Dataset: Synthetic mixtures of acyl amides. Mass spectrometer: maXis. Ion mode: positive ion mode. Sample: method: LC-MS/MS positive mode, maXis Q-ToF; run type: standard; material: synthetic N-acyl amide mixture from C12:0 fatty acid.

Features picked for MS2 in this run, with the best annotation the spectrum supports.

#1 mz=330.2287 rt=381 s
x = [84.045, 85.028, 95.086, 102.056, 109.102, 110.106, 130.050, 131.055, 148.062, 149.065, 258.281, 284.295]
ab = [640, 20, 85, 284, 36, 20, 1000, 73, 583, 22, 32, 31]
ann = ["C4H6NO+", "C4H5O2+", "C7H11+", "C4H8NO2+", "C8H13+", "", "C5H8NO3+", "", "C5H10NO4+", "", "", ""]
Best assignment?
Neutral formula C17H31NO5 ([M+H]+); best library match glutamate dodecanoic acid, SMILES CCCCCCCCCCCC(=O)NC(CCC(=O)O)C(=O)O. Branching and double-bond position are not determined by this spectrum.

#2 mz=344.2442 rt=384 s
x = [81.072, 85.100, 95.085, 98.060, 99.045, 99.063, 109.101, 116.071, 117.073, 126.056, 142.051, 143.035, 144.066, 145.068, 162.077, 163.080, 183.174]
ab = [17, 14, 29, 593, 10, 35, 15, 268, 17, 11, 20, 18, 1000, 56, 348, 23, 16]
ann = ["", "", "", "C5H8NO+", "", "", "", "C5H10NO2+", "", "", "", "", "C6H10NO3+", "", "C6H12NO4+", "", ""]
What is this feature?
C18H34NO5+; most likely C18H33NO5 as [M+H]+. No structure assigned.

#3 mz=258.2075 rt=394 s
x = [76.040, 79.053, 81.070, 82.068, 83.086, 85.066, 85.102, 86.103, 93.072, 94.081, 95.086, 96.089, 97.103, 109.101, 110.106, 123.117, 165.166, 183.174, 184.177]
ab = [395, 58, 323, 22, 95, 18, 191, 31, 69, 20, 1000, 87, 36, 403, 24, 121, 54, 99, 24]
ann = ["C2H6NO2+", "", "C6H9+", "", "C6H11+", "C5H9O+", "C6H13+", "", "", "", "C7H11+", "", "", "C8H13+", "", "C9H15+", "", "C12H23O+ (C2H5NO2 lost)", ""]
Best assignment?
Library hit: N-Lauroylglycine; C14H27NO3; [M+H]+; CCCCCCCCCCCC(=O)NCC(=O)O. Chain, branch and double-bond positions are not determined. Compound class: Organic acids and derivatives / Carboxylic acids and derivatives.

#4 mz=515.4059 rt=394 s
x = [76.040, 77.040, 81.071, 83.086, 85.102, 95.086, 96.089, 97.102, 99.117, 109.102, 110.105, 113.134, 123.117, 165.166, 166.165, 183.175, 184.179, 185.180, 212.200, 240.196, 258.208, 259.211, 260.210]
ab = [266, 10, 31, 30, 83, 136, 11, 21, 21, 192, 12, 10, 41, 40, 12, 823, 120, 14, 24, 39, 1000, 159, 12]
ann = ["C2H6NO2+", "", "", "", "C6H13+", "C7H11+", "", "", "", "C8H13+", "", "", "C9H15+", "", "", "C12H23O+", "", "", "", "", "C14H28NO3+", "", ""]
Identity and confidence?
The ion is C28H55N2O6+.

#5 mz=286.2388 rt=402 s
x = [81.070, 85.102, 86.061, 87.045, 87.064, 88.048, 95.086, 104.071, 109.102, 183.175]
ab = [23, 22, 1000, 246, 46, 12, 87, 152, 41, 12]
ann = ["", "", "C4H8NO+", "C4H7O2+", "", "", "C7H11+", "C4H10NO2+", "C8H13+", ""]
What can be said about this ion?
The ion is C16H32NO3+.

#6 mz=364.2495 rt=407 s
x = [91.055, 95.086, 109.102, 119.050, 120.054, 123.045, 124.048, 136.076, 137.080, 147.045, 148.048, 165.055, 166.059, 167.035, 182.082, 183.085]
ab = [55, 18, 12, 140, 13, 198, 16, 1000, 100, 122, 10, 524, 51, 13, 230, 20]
ann = ["C7H7+", "C7H11+", "C8H13+", "C8H7O+", "", "", "", "C8H10NO+", "", "C9H7O2+", "", "C9H9O3+", "", "C8H7O4+", "C9H12NO3+", ""]
Which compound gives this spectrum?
[M+H]+ of N-Dodecanoyl-L-Tyrosine (C21H33NO4); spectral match. CCCCCCCCCCCC(=O)NC(Cc1ccc(O)cc1)C(=O)O Chain isomers are possible. (Organic acids and derivatives > Carboxylic acids and derivatives)

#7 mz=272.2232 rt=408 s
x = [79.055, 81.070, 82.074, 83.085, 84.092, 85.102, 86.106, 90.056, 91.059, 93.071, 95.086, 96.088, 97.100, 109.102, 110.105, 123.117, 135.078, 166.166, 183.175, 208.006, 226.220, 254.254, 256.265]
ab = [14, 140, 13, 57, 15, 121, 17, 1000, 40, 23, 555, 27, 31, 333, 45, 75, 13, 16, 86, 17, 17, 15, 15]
ann = ["C6H7+", "C6H9+", "", "C6H11+", "", "C6H13+", "", "C3H8NO2+", "", "C7H9+", "C7H11+", "", "", "C8H13+", "", "C9H15+", "", "", "C12H23O+ (C3H7NO2 lost)", "", "", "", ""]
Which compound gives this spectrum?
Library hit: CCCCCCCCCCCC(=O)NC(C)C(=O)O; C15H29NO3; [M+H]+. The spectrum does not place double bonds or branches.

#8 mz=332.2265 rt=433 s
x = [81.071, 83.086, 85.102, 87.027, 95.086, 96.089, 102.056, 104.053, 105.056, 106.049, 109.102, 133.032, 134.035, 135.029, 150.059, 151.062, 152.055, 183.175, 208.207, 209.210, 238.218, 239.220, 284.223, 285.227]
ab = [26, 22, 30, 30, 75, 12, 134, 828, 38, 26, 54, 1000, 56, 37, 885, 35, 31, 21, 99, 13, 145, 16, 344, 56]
ann = ["", "C6H11+", "C6H13+", "C4H7S+", "C7H11+", "", "C4H8NO2+", "C4H10NS+", "", "", "C8H13+", "C5H9O2S+", "", "", "C5H12NO2S+", "", "", "C12H23O+", "C14H26N+", "", "C15H28NO+ (C2H6O2S lost)", "", "C16H30NO3+ (CH4S lost)", ""]
What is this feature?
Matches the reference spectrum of Met-C12:0. Formula C17H33NO3S, ion [M+H]+, structure CCCCCCCCCCCC(=O)NC(CCSC)C(=O)O. Chain isomers are possible.

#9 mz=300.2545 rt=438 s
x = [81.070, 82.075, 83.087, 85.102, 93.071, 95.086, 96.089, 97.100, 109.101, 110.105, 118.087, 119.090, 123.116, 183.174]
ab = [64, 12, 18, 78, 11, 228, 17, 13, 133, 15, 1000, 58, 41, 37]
ann = ["C6H9+", "", "", "C6H13+", "C7H9+", "C7H11+", "", "", "C8H13+", "", "C5H12NO2+", "", "", ""]
Annotation?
Level 2: Val-C12:0 | C17H33NO3 | [M+H]+ | CCCCCCCCCCCC(=O)NC(C(=O)O)C(C)C Branching and double-bond position are not determined by this spectrum.

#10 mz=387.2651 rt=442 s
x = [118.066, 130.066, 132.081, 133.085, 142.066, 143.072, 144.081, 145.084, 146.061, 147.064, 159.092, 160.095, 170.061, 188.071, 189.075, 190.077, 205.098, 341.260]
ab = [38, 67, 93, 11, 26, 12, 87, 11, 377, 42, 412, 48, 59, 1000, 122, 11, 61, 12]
ann = ["C8H8N+", "C9H8N+", "C9H10N+", "", "C10H8N+", "", "C10H10N+", "", "C9H8NO+", "", "C10H11N2+", "", "C11H8NO+", "C11H10NO2+", "", "", "C11H13N2O2+", "C22H33N2O+ (CH2O2 lost)"]
Which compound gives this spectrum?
Neutral formula C23H34N2O3 ([M+H]+); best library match N-Lauroyl Tryptophan, SMILES CCCCCCCCCCCC(=O)NC(Cc1c[nH]c2ccccc12)C(=O)O. Branching and double-bond position are not determined by this spectrum. Class: Organic acids and derivatives / Carboxylic acids and derivatives.

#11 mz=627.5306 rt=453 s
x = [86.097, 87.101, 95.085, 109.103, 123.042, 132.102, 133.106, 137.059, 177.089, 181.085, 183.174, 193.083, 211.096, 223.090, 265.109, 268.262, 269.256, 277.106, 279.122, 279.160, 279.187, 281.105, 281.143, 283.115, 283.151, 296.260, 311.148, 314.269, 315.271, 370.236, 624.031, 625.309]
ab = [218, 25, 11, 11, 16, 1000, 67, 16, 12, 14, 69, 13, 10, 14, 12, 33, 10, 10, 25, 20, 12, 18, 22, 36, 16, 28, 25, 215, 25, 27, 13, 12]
ann = ["C5H12N+", "", "", "", "", "C6H14NO2+", "", "", "", "", "", "", "", "", "", "", "", "", "", "", "", "", "", "", "", "", "", "C18H36NO3+", "", "", "", ""]
Best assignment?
The ion is C36H71N2O6+. Likely class: Carboxylic acids and derivatives.
Possible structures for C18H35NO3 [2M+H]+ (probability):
  2-(dodecanoylamino)-4-methylpentanoic acid, CCCCCCCCCCCC(=O)NC(CC(C)C)C(=O)O: 0.30
  2-(dodecanoylamino)-3-methylpentanoic acid, CCCCCCCCCCCC(=O)NC(C(=O)O)C(C)CC: 0.06
  2-(dodecanoylamino)hexanoic acid, CCCCCCCCCCCC(=O)NC(CCCC)C(=O)O: 0.05
  something else: 0.59

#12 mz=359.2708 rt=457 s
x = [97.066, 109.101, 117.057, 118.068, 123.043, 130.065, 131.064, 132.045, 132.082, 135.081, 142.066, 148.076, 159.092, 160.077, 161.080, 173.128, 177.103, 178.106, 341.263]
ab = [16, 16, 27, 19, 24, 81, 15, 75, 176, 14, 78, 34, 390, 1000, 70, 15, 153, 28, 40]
ann = ["", "", "", "", "", "C9H8N+", "", "C8H6NO+", "C9H10N+", "", "C10H8N+", "", "C10H11N2+", "C10H10NO+", "", "", "C10H13N2O+", "", ""]
Which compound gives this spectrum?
C22H35N2O2+; most likely C22H34N2O2 as [M+H]+. No structure assigned. Likely class: Indoles and derivatives.
Possible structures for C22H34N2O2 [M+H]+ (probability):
  N-[2-(5-hydroxy-1H-indol-3-yl)ethyl]dodecanamide, CCCCCCCCCCCC(=O)NCCc1c[nH]c2ccc(O)cc12: 0.44
  something else: 0.56

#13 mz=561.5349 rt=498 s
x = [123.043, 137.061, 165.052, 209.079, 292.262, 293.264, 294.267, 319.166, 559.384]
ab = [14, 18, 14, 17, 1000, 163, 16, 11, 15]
ann = ["", "", "", "", "C17H35NNaO+", "", "", "", ""]
Annotation?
The ion is C34H70N2NaO2+.

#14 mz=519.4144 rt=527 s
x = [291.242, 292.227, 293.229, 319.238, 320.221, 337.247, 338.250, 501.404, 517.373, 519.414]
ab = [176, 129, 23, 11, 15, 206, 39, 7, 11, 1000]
ann = ["C16H32N2NaO+", "", "", "C17H32N2NaO2+", "C17H31NNaO3+", "C17H34N2NaO3+", "", "", "", "C29H56N2NaO4+ (precursor)"]
Annotation?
C29H56N2NaO4+; most likely C29H56N2O4 as [M+Na]+. No structure assigned. Likely class: Carboxylic acids and derivatives.
Possible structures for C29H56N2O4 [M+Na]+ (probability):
  2,5-bis(dodecanoylamino)pentanoic acid, CCCCCCCCCCCC(=O)NCCCC(NC(=O)CCCCCCCCCCC)C(=O)O: 0.46
  CCCCCCCCCCCC(=O)NC(CCCCNC(=O)CCCCCCCCCC)C(=O)O (in silico): 0.03
  something else: 0.51
